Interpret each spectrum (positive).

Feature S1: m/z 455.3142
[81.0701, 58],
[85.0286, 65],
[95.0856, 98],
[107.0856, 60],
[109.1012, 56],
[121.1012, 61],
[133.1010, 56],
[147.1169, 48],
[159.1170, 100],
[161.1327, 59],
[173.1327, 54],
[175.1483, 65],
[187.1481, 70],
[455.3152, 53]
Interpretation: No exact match. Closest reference: enoxolone, CC1(C(=O)O)CCC2(C)CCC3(C)C(=CC(=O)C4C5(C)CCC(O)C(C)(C)C5CCC43C)C2C1 ([M+H-H2O]+ 453.3363), shifted by +1.9793 (+O -CH2). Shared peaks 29, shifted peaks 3. That gives C29H43O4+. The formula is firmer than the structure. Eluted at 256 s.
Peak formulas, by exact mass: 455.3152 = C29H43O4+ (precursor); 187.1481 = C14H19+; 175.1483 = C13H19+; 173.1327 = C13H17+; 161.1327 = C12H17+; 159.1170 = C12H15+; 147.1169 = C11H15+; 133.1010 = C10H13+; 121.1012 = C9H13+; 109.1012 = C8H13+; 107.0856 = C8H11+; 95.0856 = C7H11+; 81.0701 = C6H9+

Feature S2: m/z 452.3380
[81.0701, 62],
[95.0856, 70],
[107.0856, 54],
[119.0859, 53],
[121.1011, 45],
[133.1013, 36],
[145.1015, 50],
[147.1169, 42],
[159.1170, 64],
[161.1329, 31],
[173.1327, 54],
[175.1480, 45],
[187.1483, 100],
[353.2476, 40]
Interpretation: Ion formula C26H46NO5+; adduct and structure open. Eluted at 240 s.
Peak formulas, by exact mass: 353.2476 = C24H33O2+ (loss of C2H13NO3); 187.1483 = C14H19+; 175.1480 = C13H19+; 173.1327 = C13H17+; 161.1329 = C12H17+; 159.1170 = C12H15+; 147.1169 = C11H15+; 145.1015 = C11H13+; 133.1013 = C10H13+; 121.1011 = C9H13+; 119.0859 = C9H11+; 107.0856 = C8H11+; 95.0856 = C7H11+; 81.0701 = C6H9+

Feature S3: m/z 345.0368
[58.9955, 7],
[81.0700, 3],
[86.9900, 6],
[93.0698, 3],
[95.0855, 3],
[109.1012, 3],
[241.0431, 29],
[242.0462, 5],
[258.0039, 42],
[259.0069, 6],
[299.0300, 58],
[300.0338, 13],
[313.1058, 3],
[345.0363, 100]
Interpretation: C16H13N2O3S2+; most likely C16H12N2O3S2 as [M+H]+. No structure assigned. Eluted at 260 s.
Peak formulas, by exact mass: 345.0363 = C16H13N2O3S2+ (precursor); 299.0300 = C15H11N2OS2+ (loss of CH2O2); 258.0039 = C13H8NOS2+ (loss of C3H5NO2); 241.0431 = C13H9N2OS+; 86.9900 = C3H3OS+; 58.9955 = C2H3S+
Possible structures for C16H12N2O3S2 [M+H]+ (probability): O=C(O)C1CSC(C2=NC3=CC(C=c4cc(O)ccc4=C3)S2)=N1: 0.08; COc1ccc2c(ccc3nc(C4=NC(C(=O)O)CS4)sc32)c1 (in silico): 0.05; other: 0.87

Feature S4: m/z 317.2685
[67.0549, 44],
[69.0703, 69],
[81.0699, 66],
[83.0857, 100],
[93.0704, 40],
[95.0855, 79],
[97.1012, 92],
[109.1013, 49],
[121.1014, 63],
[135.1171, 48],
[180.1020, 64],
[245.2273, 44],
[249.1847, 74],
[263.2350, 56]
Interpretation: C18H37O4+; most likely C18H36O4 as [M+H]+. No structure assigned. Likely class: Fatty Acyls. Eluted at 271 s.
Peak formulas, by exact mass: 245.2273 = C18H29+ (loss of H8O4); 135.1171 = C10H15+; 121.1014 = C9H13+; 109.1013 = C8H13+; 97.1012 = C7H13+; 95.0855 = C7H11+; 93.0704 = C7H9+; 83.0857 = C6H11+; 81.0699 = C6H9+; 69.0703 = C5H9+; 67.0549 = C5H7+

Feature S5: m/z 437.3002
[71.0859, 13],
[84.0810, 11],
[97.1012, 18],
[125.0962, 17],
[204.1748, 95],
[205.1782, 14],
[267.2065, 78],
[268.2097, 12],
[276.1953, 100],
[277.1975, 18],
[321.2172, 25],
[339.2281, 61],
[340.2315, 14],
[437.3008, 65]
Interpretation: Ion formula probably C24H41N2O5+. Eluted at 257 s.
Peak formulas, by exact mass: 437.3008 = C24H41N2O5+ (precursor); 339.2281 = C18H31N2O4+ (loss of C6H10O); 321.2172 = C18H29N2O3+; 276.1953 = C17H26NO2+; 267.2065 = C15H27N2O2+; 204.1748 = C14H22N+; 125.0962 = C8H13O+; 97.1012 = C7H13+; 84.0810 = C5H10N+; 71.0859 = C5H11+

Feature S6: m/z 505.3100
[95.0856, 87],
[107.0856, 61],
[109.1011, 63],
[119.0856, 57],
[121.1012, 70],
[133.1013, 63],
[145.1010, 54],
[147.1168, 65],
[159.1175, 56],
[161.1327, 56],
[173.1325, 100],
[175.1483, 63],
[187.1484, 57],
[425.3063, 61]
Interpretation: Level 4: C30H46ClO4+. Eluted at 254 s.
Peak formulas, by exact mass: 425.3063 = C28H41O3+ (loss of C2H5ClO); 187.1484 = C14H19+; 175.1483 = C13H19+; 173.1325 = C13H17+; 161.1327 = C12H17+; 159.1175 = C12H15+; 147.1168 = C11H15+; 145.1010 = C11H13+; 133.1013 = C10H13+; 121.1012 = C9H13+; 119.0856 = C9H11+; 109.1011 = C8H13+; 107.0856 = C8H11+; 95.0856 = C7H11+

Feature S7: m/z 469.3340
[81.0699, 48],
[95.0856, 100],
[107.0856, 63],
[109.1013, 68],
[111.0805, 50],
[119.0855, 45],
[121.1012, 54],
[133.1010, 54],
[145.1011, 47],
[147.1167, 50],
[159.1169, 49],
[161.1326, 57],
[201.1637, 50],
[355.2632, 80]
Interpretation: Precursor ion composition C27H49O4S+; no structure assigned. Eluted at 258 s.
Peak formulas, by exact mass: 355.2632 = C24H35O2+; 201.1637 = C15H21+; 161.1326 = C12H17+; 159.1169 = C12H15+; 147.1167 = C11H15+; 145.1011 = C11H13+; 133.1010 = C10H13+; 121.1012 = C9H13+; 119.0855 = C9H11+; 111.0805 = C7H11O+; 109.1013 = C8H13+; 107.0856 = C8H11+; 95.0856 = C7H11+; 81.0699 = C6H9+

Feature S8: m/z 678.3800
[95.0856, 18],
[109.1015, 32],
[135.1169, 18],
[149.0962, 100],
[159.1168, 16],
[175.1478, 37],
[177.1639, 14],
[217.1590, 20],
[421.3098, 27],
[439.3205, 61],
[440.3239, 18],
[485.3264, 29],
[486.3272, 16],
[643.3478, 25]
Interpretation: C36H56NO11+; most likely C36H52O11 as [M+NH4]+. No structure assigned. Eluted at 249 s.
Peak formulas, by exact mass: 643.3478 = C36H51O10+ (loss of H2O + NH3); 486.3272 = C22H48NO10+; 485.3264 = C30H45O5+; 439.3205 = C29H43O3+; 421.3098 = C29H41O2+; 217.1590 = C15H21O+; 177.1639 = C13H21+; 175.1478 = C13H19+; 159.1168 = C12H15+; 149.0962 = C10H13O+; 135.1169 = C10H15+; 109.1015 = C8H13+; 95.0856 = C7H11+

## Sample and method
Species: Mus musculus
Mass spectrometer: Q Exactive
Study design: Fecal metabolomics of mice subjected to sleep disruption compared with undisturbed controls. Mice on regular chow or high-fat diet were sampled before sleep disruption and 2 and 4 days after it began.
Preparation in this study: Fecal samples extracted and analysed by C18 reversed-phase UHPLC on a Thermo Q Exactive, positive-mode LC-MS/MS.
Sample metadata: strain: C57BL/6N; treatment: sleep disruption; medium: regular chow diet; latitude and longitude as deposited: 42.06 N, 87.67 W; time: day 4 of sleep disruption; method: C18 RP UHPLC, Q Exactive, positive mode; material: feces
Study: ONR MouseStudy
Keywords: Sleep Disruption
Accession: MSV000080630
